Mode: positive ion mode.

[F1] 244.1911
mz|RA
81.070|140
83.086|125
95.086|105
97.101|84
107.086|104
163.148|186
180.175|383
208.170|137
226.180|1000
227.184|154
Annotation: Likely formula C13H25NO3 ([M+H]+, ion C13H26NO3+). Confidence 0.98. RT 227 s.
Assigned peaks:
81.070: C6H9+
83.086: C6H11+
95.086: C7H11+
97.101: C7H13+
107.086: C8H11+
163.148: C12H19+
180.175: C12H22N+
208.170: C13H22NO+
226.180: C13H24NO2+
Possible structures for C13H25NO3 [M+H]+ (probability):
13-amino-13-oxotridecanoic acid, NC(=O)CCCCCCCCCCCC(=O)O (in silico), p=21%
not listed, p=79%

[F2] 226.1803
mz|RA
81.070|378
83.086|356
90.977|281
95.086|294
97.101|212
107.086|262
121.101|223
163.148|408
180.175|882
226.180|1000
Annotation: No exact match. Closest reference: FA 13:1;O2 ([M+H-H2O]+ 227.1642), shifted by -0.9840 (+HN -O). Ion formula C13H24NO2+. Most simply O replaced by NH (such as acid to amide), position undetermined. The formula is firmer than the structure. Possibly an in-source product of F1. RT 228 s.
Assigned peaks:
81.070: C6H9+
83.086: C6H11+
95.086: C7H11+
97.101: C7H13+
107.086: C8H11+
121.101: C9H13+
163.148: C12H19+
180.175: C12H22N+
226.180: C13H24NO2+ precursor

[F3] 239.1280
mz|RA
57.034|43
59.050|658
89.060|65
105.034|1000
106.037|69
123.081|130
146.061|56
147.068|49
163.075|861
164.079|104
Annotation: Likely formula C13H18O4 ([M+H]+, ion C13H19O4+). Confidence 0.96. RT 232 s.
Assigned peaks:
57.034: C3H5O+
59.050: C3H7O+
89.060: C4H9O2+
105.034: C7H5O+
123.081: C8H11O+
163.075: C10H11O2+
Possible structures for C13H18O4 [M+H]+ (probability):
2-[2-(2-methoxyethoxy)ethoxy]-1-phenylethanone, COCCOCCOCC(=O)c1ccccc1, p=14%
1-(2-hydroxypropoxy)propan-2-yl benzoate, CC(O)COCC(C)OC(=O)c1ccccc1, p=9%
not listed, p=77%

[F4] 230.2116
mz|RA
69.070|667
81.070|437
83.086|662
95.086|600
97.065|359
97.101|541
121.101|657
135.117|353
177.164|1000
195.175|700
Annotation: The ion is C13H28NO2+. Class: Fatty Acyls. Confidence 0.99. RT 232 s.
Assigned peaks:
69.070: C5H9+
81.070: C6H9+
83.086: C6H11+
95.086: C7H11+
97.065: C6H9O+
97.101: C7H13+
121.101: C9H13+
135.117: C10H15+
177.164: C13H21+
195.175: C13H23O+

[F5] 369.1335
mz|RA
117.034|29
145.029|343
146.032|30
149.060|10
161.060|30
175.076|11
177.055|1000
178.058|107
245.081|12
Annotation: [M+H]+ of curcumin (C21H20O6); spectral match. COc1cc(C=CC(=O)CC(=O)C=Cc2ccc(O)c(OC)c2)ccc1O. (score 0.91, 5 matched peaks). RT 233 s.
Assigned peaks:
117.034: C8H5O+
145.029: C9H5O2+
149.060: C9H9O2+ from *C=Cc1ccc(O)c(OC)c1
161.060: C10H9O2+
177.055: C10H9O3+ feruloyl acylium

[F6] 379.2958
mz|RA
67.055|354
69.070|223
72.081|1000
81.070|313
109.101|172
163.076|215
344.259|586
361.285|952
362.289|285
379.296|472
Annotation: Likely formula C22H38N2O3 ([M+H]+, ion C22H39N2O3+). Confidence 0.85. RT 234 s.
Assigned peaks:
67.055: C5H7+
69.070: C5H9+
72.081: C4H10N+
81.070: C6H9+
109.101: C8H13+
163.076: C10H11O2+
344.259: C22H34NO2+
361.285: C22H37N2O2+
379.296: C22H39N2O3+ precursor

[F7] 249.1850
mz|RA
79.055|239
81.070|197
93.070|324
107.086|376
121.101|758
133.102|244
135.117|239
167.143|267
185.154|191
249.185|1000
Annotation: The ion is C16H25O2+. Confidence 0.99. RT 234 s.
Assigned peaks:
79.055: C6H7+
81.070: C6H9+
93.070: C7H9+
107.086: C8H11+
121.101: C9H13+
133.102: C10H13+
135.117: C10H15+
167.143: C11H19O+
185.154: C11H21O2+
249.185: C16H25O2+ precursor

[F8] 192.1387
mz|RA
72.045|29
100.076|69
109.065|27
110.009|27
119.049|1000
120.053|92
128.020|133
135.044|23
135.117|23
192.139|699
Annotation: The ion is C12H18NO+. Class: Benzene and substituted derivatives. Confidence 1.00. RT 237 s.
Assigned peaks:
100.076: C5H10NO+
119.049: C8H7O+
192.139: C12H18NO+ precursor

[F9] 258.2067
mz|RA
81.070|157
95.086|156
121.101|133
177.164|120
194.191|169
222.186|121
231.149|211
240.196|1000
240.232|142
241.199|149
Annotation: Likely formula C14H27NO3 ([M+H]+, ion C14H28NO3+). Confidence 0.95. RT 244 s.
Assigned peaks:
81.070: C6H9+
95.086: C7H11+
121.101: C9H13+
177.164: C13H21+
194.191: C13H24N+
222.186: C14H24NO+
240.196: C14H26NO2+
Possible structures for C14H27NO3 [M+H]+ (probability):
14-amino-14-oxotetradecanoic acid, NC(=O)CCCCCCCCCCCCC(=O)O (in silico), p=16%
not listed, p=84%

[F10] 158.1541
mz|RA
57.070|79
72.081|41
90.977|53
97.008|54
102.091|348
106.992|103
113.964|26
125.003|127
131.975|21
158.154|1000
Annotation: The ion is C9H20NO+. Confidence 1.00. RT 245 s.
Assigned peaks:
57.070: C4H9+
72.081: C4H10N+
102.091: C5H12NO+
158.154: C9H20NO+ precursor

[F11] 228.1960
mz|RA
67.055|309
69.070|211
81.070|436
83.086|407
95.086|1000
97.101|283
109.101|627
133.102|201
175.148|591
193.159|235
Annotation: The ion is C13H26NO2+. Confidence 1.00. RT 248 s.
Assigned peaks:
67.055: C5H7+
69.070: C5H9+
81.070: C6H9+
83.086: C6H11+
95.086: C7H11+
97.101: C7H13+
109.101: C8H13+
133.102: C10H13+
175.148: C13H19+
193.159: C13H21O+

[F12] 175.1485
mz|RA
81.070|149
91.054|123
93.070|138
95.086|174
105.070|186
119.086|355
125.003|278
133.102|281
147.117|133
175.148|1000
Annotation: The ion is C13H19+. Possibly formed in the source. Confidence 1.00. RT 248 s.
Assigned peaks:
81.070: C6H9+
91.054: C7H7+
93.070: C7H9+
95.086: C7H11+
105.070: C8H9+
119.086: C9H11+
133.102: C10H13+
147.117: C11H15+
175.148: C13H19+ precursor

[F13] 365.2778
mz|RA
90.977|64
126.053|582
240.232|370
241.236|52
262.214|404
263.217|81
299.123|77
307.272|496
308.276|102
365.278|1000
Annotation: [M+Na]+ of C19H38N2O3: Lauramidopropyl betaine, CCCCCCCCCCCC(=O)NCCC[N+](C)(C)CC(=O)[O-], or an isomer much like it. Class: Carboxylic acids and derivatives. Confidence 0.92. RT 253 s.
Assigned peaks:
126.053: C4H9NNaO2+
240.232: C15H30NO+
262.214: C15H29NNaO+
307.272: C17H36N2NaO+
365.278: C19H38N2NaO3+ precursor
Possible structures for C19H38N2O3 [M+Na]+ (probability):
Lauramidopropyl betaine, CCCCCCCCCCCC(=O)NCCC[N+](C)(C)CC(=O)[O-], p=92%
not listed, p=8%

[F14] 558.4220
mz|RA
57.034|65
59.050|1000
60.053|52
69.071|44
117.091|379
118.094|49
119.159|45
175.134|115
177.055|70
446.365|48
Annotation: C27H56O10, seen as [M+NH4]+; assigned to PPG (9), CC(O)COC(C)COC(C)COC(C)COC(C)COC(C)COC(C)COC(C)COC(C)CO. Confidence 0.94. RT 254 s.
Assigned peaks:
57.034: C3H5O+
59.050: C3H7O+
69.071: C5H9+
117.091: C6H13O2+
175.134: C9H19O3+
177.055: C10H9O3+
Possible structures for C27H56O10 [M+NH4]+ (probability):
PPG (9), CC(O)COC(C)COC(C)COC(C)COC(C)COC(C)COC(C)COC(C)COC(C)CO, p=94%
not listed, p=6%

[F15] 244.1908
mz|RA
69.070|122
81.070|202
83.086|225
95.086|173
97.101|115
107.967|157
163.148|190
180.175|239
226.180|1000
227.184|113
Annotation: Likely formula C13H25NO3 ([M+H]+, ion C13H26NO3+). Class: Fatty Acyls. Confidence 0.94. RT 259 s.
Assigned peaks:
69.070: C5H9+
81.070: C6H9+
83.086: C6H11+
95.086: C7H11+
97.101: C7H13+
163.148: C12H19+
180.175: C12H22N+
226.180: C13H24NO2+
Possible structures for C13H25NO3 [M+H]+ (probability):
13-amino-13-oxotridecanoic acid, NC(=O)CCCCCCCCCCCC(=O)O (in silico), p=21%
not listed, p=79%

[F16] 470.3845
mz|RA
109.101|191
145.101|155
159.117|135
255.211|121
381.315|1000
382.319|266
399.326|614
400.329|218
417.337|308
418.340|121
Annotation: Likely formula C27H48O5 ([M+NH4]+, ion C27H52NO5+). Confidence 0.99. RT 260 s.
Assigned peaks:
109.101: C8H13+
145.101: C11H13+
159.117: C12H15+
255.211: C19H27+
381.315: C27H41O+
399.326: C27H43O2+
417.337: C27H45O3+
Possible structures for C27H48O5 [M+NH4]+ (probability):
5beta-Bufol, CC(CCCC(C)(O)CO)C1CCC2C3C(O)CC4CC(O)CCC4(C)C3CC(O)C12C, p=14%
5b-Cholestane-3a,7a,12a,24,25-pentol, CC(CCC(O)C(C)(C)O)C1CCC2C3C(O)CC4CC(O)CCC4(C)C3CC(O)C12C, p=8%
5b-Cholestane-3a,7a,12a,23R,25-pentol, CC(CC(O)CC(C)(C)O)C1CCC2C3C(O)CC4CC(O)CCC4(C)C3CC(O)C12C, p=5%
5beta-cholestane-3alpha,7alpha,12alpha,24,26-pentol, CC(CO)C(O)CCC(C)C1CCC2C3C(O)CC4CC(O)CCC4(C)C3CC(O)C12C, p=4%
not listed, p=69%

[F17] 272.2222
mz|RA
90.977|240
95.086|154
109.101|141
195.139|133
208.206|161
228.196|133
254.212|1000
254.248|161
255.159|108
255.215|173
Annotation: Likely formula C15H29NO3 ([M+H]+, ion C15H30NO3+). Confidence 0.81. RT 260 s.
Assigned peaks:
95.086: C7H11+
109.101: C8H13+
195.139: C12H19O2+
208.206: C14H26N+
228.196: C13H26NO2+
254.212: C15H28NO2+

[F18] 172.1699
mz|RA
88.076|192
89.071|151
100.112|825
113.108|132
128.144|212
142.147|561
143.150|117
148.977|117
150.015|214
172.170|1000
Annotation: Likely formula C10H21NO ([M+H]+, ion C10H22NO+). Confidence 0.93. RT 267 s.
Assigned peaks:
88.076: C4H10NO+
100.112: C6H14N+
128.144: C8H18N+
172.170: C10H22NO+ precursor
Possible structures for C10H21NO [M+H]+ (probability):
N,N-Dimethyloctanamide, CCCCCCCC(=O)N(C)C, p=8%
N-pentylpentanamide, CCCCCNC(=O)CCCC, p=5%
Decanamide, CCCCCCCCCC(N)=O, p=5%
not listed, p=82%

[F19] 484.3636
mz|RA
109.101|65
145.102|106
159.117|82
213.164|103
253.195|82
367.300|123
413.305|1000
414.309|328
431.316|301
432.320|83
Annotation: Likely formula C27H46O6 ([M+NH4]+, ion C27H50NO6+). Confidence 0.95. RT 270 s.
Assigned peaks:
109.101: C8H13+
145.102: C11H13+
159.117: C12H15+
213.164: C16H21+
253.195: C19H25+
367.300: C26H39O+
413.305: C27H41O3+
431.316: C27H43O4+
Possible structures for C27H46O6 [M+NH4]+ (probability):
CC(CCC(O)C(C)C(=O)O)C1CCC2C3C(O)CC4CC(O)CCC4(C)C3CC(O)C12C, p=13%
CC(CCCC(C)(O)C(=O)O)C1CCC2C3C(O)CC4CC(O)CCC4(C)C3CC(O)C12C, p=11%
CC(CCC(O)C(C)C(=O)O)C1C(O)CC2C3C(O)CC4CC(O)CCC4(C)C3CCC21C, p=3%
not listed, p=73%

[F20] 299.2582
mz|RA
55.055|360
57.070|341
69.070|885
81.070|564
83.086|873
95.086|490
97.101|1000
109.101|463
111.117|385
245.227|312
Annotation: The ion is C18H35O3+. Confidence 1.00. RT 275 s.
Assigned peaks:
55.055: C4H7+
57.070: C4H9+
69.070: C5H9+
81.070: C6H9+
83.086: C6H11+
95.086: C7H11+
97.101: C7H13+
109.101: C8H13+
111.117: C8H15+
245.227: C18H29+

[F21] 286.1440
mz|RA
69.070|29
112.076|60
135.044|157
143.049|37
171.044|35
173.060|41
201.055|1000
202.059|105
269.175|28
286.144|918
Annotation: C17H19NO3, seen as [M+H]+. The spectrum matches Piperine, O=C(C=CC=Cc1ccc2c(c1)OCO2)N1CCCCC1 (MSI level 2). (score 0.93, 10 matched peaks). RT 277 s.
Assigned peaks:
112.076: C6H10NO+ from *C(=O)N1CCCCC1
135.044: C8H7O2+
143.049: C10H7O+
171.044: C11H7O2+
173.060: C11H9O2+ from *C=CC=Cc1ccc2c(c1)OCO2
201.055: C12H9O3+ from *C(=O)C=CC=Cc1ccc2c(c1)OCO2
286.144: C17H20NO3+ precursor

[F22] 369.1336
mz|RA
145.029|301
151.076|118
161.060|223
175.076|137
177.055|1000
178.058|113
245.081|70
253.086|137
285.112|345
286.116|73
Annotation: Level 2: curcumin | C21H20O6 | [M+H]+ | c1(C=CC(=O)CC(=O)C=Cc2ccc(O)c(OC)c2)ccc(O)c(OC)c1 Ambiguous: COc1cc(C=CC(=O)C=C(O)C=Cc2ccc(O)c(OC)c2)ccc1O fits too. RT 281 s.
Assigned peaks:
145.029: C9H5O2+
151.076: C9H11O2+
161.060: C10H9O2+
175.076: C11H11O2+
177.055: C10H9O3+
245.081: C14H13O4+
253.086: C16H13O3+
285.112: C17H17O4+

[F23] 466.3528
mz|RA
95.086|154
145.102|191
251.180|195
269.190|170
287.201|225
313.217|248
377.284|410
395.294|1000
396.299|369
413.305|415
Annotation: Likely formula C27H44O5 ([M+NH4]+, ion C27H48NO5+). Class: Steroids and steroid derivatives. Confidence 0.94. RT 282 s.
Assigned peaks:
95.086: C7H11+
145.102: C11H13+
251.180: C19H23+
377.284: C27H37O+
395.294: C27H39O2+
413.305: C27H41O3+
Possible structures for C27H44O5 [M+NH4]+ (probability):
3alpha,12alpha-Dihydroxy-7-oxo-5beta-cholestan-26-oic acid, CC(CCCC(C)C1CCC2C3C(=O)CC4CC(O)CCC4(C)C3CC(O)C12C)C(=O)O, p=15%
CC1(C)CCC(C(C)(O)C2CCC3(O)C4=CCC5CC(O)C(O)CC5(C)C4CCC23C)O1, p=4%
not listed, p=81%

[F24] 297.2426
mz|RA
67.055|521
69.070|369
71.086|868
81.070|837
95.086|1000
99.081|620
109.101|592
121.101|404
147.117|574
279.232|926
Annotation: The ion is C18H33O3+. Confidence 1.00. RT 287 s.
Assigned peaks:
67.055: C5H7+
69.070: C5H9+
71.086: C5H11+
81.070: C6H9+
95.086: C7H11+
99.081: C6H11O+
109.101: C8H13+
121.101: C9H13+
147.117: C11H15+
279.232: C18H31O2+

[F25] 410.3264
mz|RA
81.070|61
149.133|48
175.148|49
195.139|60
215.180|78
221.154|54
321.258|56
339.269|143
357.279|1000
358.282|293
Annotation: Neutral formula C24H40O4 ([M+NH4]+); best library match Deoxycholic acid, SMILES CC(CCC(=O)O)C1CCC2C3CCC4CC(O)CCC4(C)C3CC(O)C12C. The isomer ChenoDeoxyCholic acid (CC(CCC(=O)O)C1CCC2C3C(O)CC4CC(O)CCC4(C)C3CCC12C) fits about as well. RT 294 s.
Assigned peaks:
81.070: C6H9+
149.133: C11H17+
175.148: C13H19+
195.139: C12H19O2+
215.180: C16H23+
221.154: C14H21O2+
321.258: C24H33+
339.269: C24H35O+
357.279: C24H37O2+

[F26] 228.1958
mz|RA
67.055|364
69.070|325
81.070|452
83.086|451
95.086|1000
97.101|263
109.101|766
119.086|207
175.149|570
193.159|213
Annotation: The ion is C13H26NO2+. Confidence 1.00. RT 295 s.
Assigned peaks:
67.055: C5H7+
69.070: C5H9+
81.070: C6H9+
83.086: C6H11+
95.086: C7H11+
97.101: C7H13+
109.101: C8H13+
119.086: C9H11+
175.149: C13H19+
193.159: C13H21O+

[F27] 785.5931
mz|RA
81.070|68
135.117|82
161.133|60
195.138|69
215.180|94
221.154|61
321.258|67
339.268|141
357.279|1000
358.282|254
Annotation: The ion is C48H81O8+. Class: Steroids and steroid derivatives. Confidence 1.00. RT 297 s.
Assigned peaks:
81.070: C6H9+
135.117: C10H15+
161.133: C12H17+
195.138: C12H19O2+
215.180: C16H23+
221.154: C14H21O2+
321.258: C24H33+
339.268: C24H35O+
357.279: C24H37O2+
Possible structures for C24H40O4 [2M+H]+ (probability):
Deoxycholic acid, CC(CCC(=O)O)C1CCC2C3CCC4CC(O)CCC4(C)C3CC(O)C12C, p=30%
ChenoDeoxyCholic acid, CC(CCC(=O)O)C1CCC2C3C(O)CC4CC(O)CCC4(C)C3CCC12C, p=13%
Hyodeoxycholic acid, CC(CCC(=O)O)C1CCC2C3CC(O)C4CC(O)CCC4(C)C3CCC12C, p=5%
CC(CCC(=O)O)C1CCC2C3CCC4CC(O)CCC4(C)C3C(O)CC12C, p=4%
1beta,3alpha-Dihydroxy-5beta-cholan-24-oic Acid, CC(CCC(=O)O)C1CCC2C3CCC4CC(O)CC(O)C4(C)C3CCC12C, p=3%
not listed, p=45%

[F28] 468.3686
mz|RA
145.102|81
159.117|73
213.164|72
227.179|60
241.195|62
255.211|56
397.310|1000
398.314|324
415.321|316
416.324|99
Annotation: [M+NH4]+, C27H46O5, CC(CCCC(C)C1CCC2C3C(O)CC4CC(O)CCC4(C)C3CC(O)C12C)C(=O)O, trihydroxycholestanoic acid [level 2]. RT 299 s.
Assigned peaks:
145.102: C11H13+
159.117: C12H15+
213.164: C16H21+
227.179: C17H23+
241.195: C18H25+
255.211: C19H27+
397.310: C27H41O2+
415.321: C27H43O3+

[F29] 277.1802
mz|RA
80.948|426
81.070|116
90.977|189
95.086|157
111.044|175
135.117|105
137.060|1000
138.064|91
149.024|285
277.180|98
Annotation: The ion is C17H25O3+. Confidence 1.00. RT 315 s.
Assigned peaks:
81.070: C6H9+
95.086: C7H11+
111.044: C6H7O2+
135.117: C10H15+
137.060: C8H9O2+
149.024: C8H5O3+
277.180: C17H25O3+ precursor
Possible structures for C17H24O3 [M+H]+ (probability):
shogaol, CCCCCC=CC(=O)CCc1ccc(O)c(OC)c1, p=17%
not listed, p=83%

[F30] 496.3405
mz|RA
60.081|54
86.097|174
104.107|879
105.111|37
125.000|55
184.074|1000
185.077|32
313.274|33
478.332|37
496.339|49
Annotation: Level 3: LPC 16:0 | C24H50NO7P | [M+H]+. RT 315 s.
Assigned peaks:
60.081: C3H10N+
86.097: C5H12N+
104.107: C5H14NO+
125.000: C2H6O4P+
184.074: C5H15NO4P+
496.339: C24H51NO7P+ precursor

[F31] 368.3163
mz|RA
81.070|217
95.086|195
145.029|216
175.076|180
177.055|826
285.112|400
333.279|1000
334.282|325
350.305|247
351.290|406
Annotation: The ion is C22H42NO3+. Confidence 0.98. RT 318 s.
Assigned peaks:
81.070: C6H9+
95.086: C7H11+
333.279: C22H37O2+
350.305: C22H40NO2+
351.290: C22H39O3+

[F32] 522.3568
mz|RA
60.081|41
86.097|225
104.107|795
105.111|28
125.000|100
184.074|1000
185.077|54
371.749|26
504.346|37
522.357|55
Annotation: Level 3: LPC 18:1 | C26H52NO7P | [M+H]+. RT 324 s.
Assigned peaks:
60.081: C3H10N+
86.097: C5H12N+
104.107: C5H14NO+
125.000: C2H6O4P+
184.074: C5H15NO4P+
522.357: C26H53NO7P+ precursor

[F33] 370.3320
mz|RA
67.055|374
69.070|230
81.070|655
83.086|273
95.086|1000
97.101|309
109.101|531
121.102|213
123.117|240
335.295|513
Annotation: Likely formula C22H43NO3 ([M+H]+, ion C22H44NO3+). Confidence 0.79. RT 335 s.
Assigned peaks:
67.055: C5H7+
69.070: C5H9+
81.070: C6H9+
83.086: C6H11+
95.086: C7H11+
97.101: C7H13+
109.101: C8H13+
121.102: C9H13+
123.117: C9H15+
335.295: C22H39O2+

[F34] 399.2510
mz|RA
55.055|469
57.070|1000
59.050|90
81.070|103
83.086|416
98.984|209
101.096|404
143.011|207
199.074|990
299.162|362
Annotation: C18H39O7P, seen as [M+H]+; assigned to Tri(butoxyethyl)phosphate, CCCCOCCOP(=O)(OCCOCCCC)OCCOCCCC. Confidence 0.94. RT 336 s.
Assigned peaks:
55.055: C4H7+
57.070: C4H9+ from *CCCC
59.050: C3H7O+
81.070: C6H9+
83.086: C6H11+
98.984: H4O4P+
101.096: C6H13O+ from *CCOCCCC
143.011: C2H8O5P+
199.074: C6H16O5P+
299.162: C12H28O6P+ from *OP(=O)(OCCOCCCC)OCCOCCCC
Possible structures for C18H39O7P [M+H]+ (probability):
Tri(butoxyethyl)phosphate, CCCCOCCOP(=O)(OCCOCCCC)OCCOCCCC, p=94%
not listed, p=6%

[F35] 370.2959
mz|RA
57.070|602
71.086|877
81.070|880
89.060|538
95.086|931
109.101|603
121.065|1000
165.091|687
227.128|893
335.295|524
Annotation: Likely formula C21H36O4 ([M+NH4]+, ion C21H40NO4+). Confidence 0.92. RT 354 s.
Assigned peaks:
57.070: C4H9+
71.086: C5H11+
81.070: C6H9+
95.086: C7H11+
109.101: C8H13+
121.065: C8H9O+
165.091: C10H13O2+
227.128: C12H19O4+

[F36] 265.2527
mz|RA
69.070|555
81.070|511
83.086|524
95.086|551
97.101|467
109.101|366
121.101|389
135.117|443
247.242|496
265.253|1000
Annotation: The ion is C18H33O+. Confidence 1.00. RT 355 s.
Assigned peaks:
69.070: C5H9+
81.070: C6H9+
83.086: C6H11+
95.086: C7H11+
97.101: C7H13+
109.101: C8H13+
121.101: C9H13+
135.117: C10H15+
247.242: C18H31+
265.253: C18H33O+ precursor

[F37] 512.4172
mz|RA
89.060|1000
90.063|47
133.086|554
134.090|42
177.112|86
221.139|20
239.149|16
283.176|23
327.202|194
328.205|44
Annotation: Likely formula C26H54O8 ([M+NH4]+, ion C26H58NO8+). Confidence 0.96. RT 355 s.
Assigned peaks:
89.060: C4H9O2+
133.086: C6H13O3+
177.112: C8H17O4+
327.202: C14H31O8+
Possible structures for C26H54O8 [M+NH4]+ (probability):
Dodecylheptaglycol, CCCCCCCCCCCCOCCOCCOCCOCCOCCOCCOCCO, p=30%
CCCCCCCCCCC(C)OCCOCCOCCOCCOCCOCCOCCO (in silico), p=5%
not listed, p=65%

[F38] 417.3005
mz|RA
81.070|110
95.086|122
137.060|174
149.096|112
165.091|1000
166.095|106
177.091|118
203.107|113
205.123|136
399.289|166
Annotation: Tentative composition C26H41O4+. Confidence 0.76. RT 357 s.
Assigned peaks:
81.070: C6H9+
95.086: C7H11+
137.060: C8H9O2+
149.096: C10H13O+
165.091: C10H13O2+
177.091: C11H13O2+
203.107: C13H15O2+
205.123: C13H17O2+
399.289: C26H39O3+
